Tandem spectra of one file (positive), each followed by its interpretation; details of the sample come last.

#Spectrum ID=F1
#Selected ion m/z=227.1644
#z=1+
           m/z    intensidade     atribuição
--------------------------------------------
       81.0701             99        C6H9+
       85.0650            150       C5H9O+
       93.0700            163        C7H9+
       95.0856            108       C7H11+
      107.0856            237       C8H11+
      109.1013             91       C8H13+
      111.0805            164      C7H11O+
      121.1012            113       C9H13+
      123.0805            139      C8H11O+
      125.0962           1000      C8H13O+
      133.1012             70 C10H13+ (C3H10O3 lost)
      135.1169            109 C10H15+ (C3H8O3 lost)
      149.1327            103 C11H17+ (C2H6O3 lost)
      163.1483             92 C12H19+ (CH2O2 + H2O lost)
      173.1327            140 C13H17+ (3 H2O lost)
      191.1432            257 C13H19O+ (2 H2O lost)
      209.1532            265 C13H21O2+ (H2O lost)
      227.1633            254    precursor
Call: Composition C13H23O3+; not identified further. Estimated probability 1.00. Retention time: 7.8 min.

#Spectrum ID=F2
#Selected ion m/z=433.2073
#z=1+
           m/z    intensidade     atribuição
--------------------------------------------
       83.0494            103       C5H7O+
       89.0598             41      C4H9O2+
      111.0441            162      C6H7O2+
      127.0755             60     C7H11O2+
      129.0547             47      C6H9O3+
      155.0704           1000     C8H11O3+
      169.0864             43     C9H13O3+
      173.0811            197     C8H13O4+
      217.1071            144    C10H17O5+
      389.1810             76 C18H29O9+ (C2H4O lost)
      433.2092            281    precursor
Call: Composition C20H33O10+; not identified further. Class: Carboxylic acids and derivatives. Estimated probability 0.95. Retention time: 7.6 min.

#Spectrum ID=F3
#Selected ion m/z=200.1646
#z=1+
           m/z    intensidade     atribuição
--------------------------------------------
       79.0545             74        C6H7+
       81.0701           1000        C6H9+
       83.0857             62       C6H11+
       85.0649            517       C5H9O+
       91.0543            107        C7H7+
       95.0856            943       C7H11+
       97.0648             88       C6H9O+
       99.0805             90      C6H11O+
      105.0699            154 C8H9+ (C3H13NO2 lost)
      107.0855             62 C8H11+ (C3H11NO2 lost)
      119.0856            156 C9H11+ (C2H11NO2 lost)
      121.1012            144 C9H13+ (C2H9NO2 lost)
      123.1168            175 C9H15+ (C2H7NO2 lost)
      137.1325             90 C10H17+ (CH5NO2 lost)
      147.1169            610 C11H15+ (2 H2O + NH3 lost)
      165.1275            404 C11H17O+ (H2O + NH3 lost)
      183.1381            201 C11H19O2+ (NH3 lost)
      200.1656             82    precursor
Call: Composition C11H22NO2+; not identified further. Estimated probability 0.96. Retention time: 7.8 min.

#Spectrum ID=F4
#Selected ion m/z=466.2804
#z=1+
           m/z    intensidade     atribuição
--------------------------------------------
       81.0702             54        C6H9+
       84.0446            113      C4H6NO+
       93.0702             42        C7H9+
      102.0551            160     C4H8NO2+
      107.0856             43       C8H11+
      119.0857             56       C9H11+
      124.0757             77     C7H10NO+
      125.0598             51      C7H9O2+
      133.1013             49      C10H13+
      142.0864             78    C7H12NO2+
      145.1013             45      C11H13+
      222.1490             58   C13H20NO2+
      234.1491            116   C14H20NO2+
      413.1896             51
      431.2033             60
      448.2700           1000 C25H38NO6+ (H2O lost)
      466.2813            750    precursor
Call: Composition C25H40NO7+; not identified further. Estimated probability 1.00. Retention time: 7.7 min.

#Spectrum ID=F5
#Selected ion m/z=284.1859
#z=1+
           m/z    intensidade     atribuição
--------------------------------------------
       93.0700            151        C7H9+
      105.0336            187       C7H5O+
      107.0855            191       C8H11+
      121.1013            260       C9H13+
      133.1013            155      C10H13+
      147.1170            139      C11H15+
      155.1068            152     C9H15O2+
      161.1327            147      C12H17+
      163.0755            845
      189.1274            322 C13H17O+ (C2H9NO3 lost)
      203.1431            251 C14H19O+ (CH7NO3 lost)
      207.1384            237 C13H19O2+ (C2H7NO2 lost)
      221.1540            351 C14H21O2+ (CH5NO2 lost)
      231.1381            418 C15H19O2+ (2 H2O + NH3 lost)
      248.1363            172
      249.1489           1000 C15H21O3+ (H2O + NH3 lost)
      266.1470            169
      267.1594            942 C15H23O4+ (NH3 lost)
Call: Ion C15H26NO4+, likely [M+NH4]+ of C15H22O4; structure open. Estimated probability 0.97. Retention time: 7.7 min.

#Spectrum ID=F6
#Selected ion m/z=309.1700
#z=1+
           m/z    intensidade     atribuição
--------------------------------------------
       81.0701            128        C6H9+
       83.0494            516       C5H7O+
       83.0857            335       C6H11+
       97.1013            859       C7H13+
      107.0856            232       C8H11+
      109.0649            151       C7H9O+
      121.1012            133       C9H13+
      125.0962           1000      C8H13O+
      137.0598            155      C8H9O2+
      143.1068            682     C8H15O2+
      145.1013            176      C11H13+
      149.0235            958      C8H5O3+
      150.0677            176    C9H10O2+•
      163.1119            285     C11H15O+
      245.1538            176 C16H21O2+ (CH2O2 + H2O lost)
      263.1642            173 C16H23O3+ (CH2O2 lost)
      291.1593            228 C17H23O4+ (H2O lost)
      309.1696            177    precursor
Call: Composition C17H25O5+; not identified further. Estimated probability 0.99. Retention time: 7.7 min.

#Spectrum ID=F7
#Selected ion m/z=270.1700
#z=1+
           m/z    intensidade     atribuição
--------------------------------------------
       75.0266            112
       95.0857            118       C7H11+
      107.0855            120       C8H11+
      119.0856            113       C9H11+
      147.1169            135      C11H15+
      165.0911            173    C10H13O2+
      170.1177            361    C9H16NO2+
      189.1276            179 C13H17O+ (CH7NO3 lost)
      193.1222            114 C12H17O2+ (C2H7NO2 lost)
      206.1539            248 C13H20NO+ (CH2O2 + H2O lost)
      207.1382            487 C13H19O2+ (CH5NO2 lost)
      211.0756            240
      217.1227            182 C14H17O2+ (2 H2O + NH3 lost)
      224.1649            480 C13H22NO2+ (CH2O2 lost)
      235.1333            601 C14H19O3+ (H2O + NH3 lost)
      235.1692            202
      252.1634            145
      253.1438           1000 C14H21O4+ (NH3 lost)
Call: Composition C14H24NO4+; not identified further. Estimated probability 1.00. Retention time: 7.6 min.

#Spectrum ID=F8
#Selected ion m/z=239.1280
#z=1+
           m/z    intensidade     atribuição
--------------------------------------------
       95.0492             56       C6H7O+
      105.0336           1000       C7H5O+
      117.0547            205      C5H9O3+
      137.0962             81      C9H13O+
      149.0599            417 C9H9O2+ (C4H10O2 lost)
      163.0755            548 C10H11O2+ (C3H8O2 lost)
      179.1068             51 C11H15O2+ (C2H4O2 lost)
      193.1588             43
      197.1173             85 C11H17O3+ (C2H2O lost)
      211.1694             61
      239.1276             87    precursor
Call: Ion C13H19O4+, likely [M+H]+ of C13H18O4; structure open. Class: Benzene and substituted derivatives. Estimated probability 0.99. Retention time: 7.7 min.

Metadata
Source given for the study: environmental samples
Mass spectrometer: Q Exactive
Preparation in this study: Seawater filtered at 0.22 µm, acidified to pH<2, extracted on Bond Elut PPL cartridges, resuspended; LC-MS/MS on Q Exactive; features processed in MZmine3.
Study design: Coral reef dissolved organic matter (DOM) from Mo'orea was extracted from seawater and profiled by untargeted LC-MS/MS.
Material: seawater DOM (PPL extract)
Method: Q Exactive LC-MS/MS, PPL extract
Setting: coral reef, Mo'orea
Data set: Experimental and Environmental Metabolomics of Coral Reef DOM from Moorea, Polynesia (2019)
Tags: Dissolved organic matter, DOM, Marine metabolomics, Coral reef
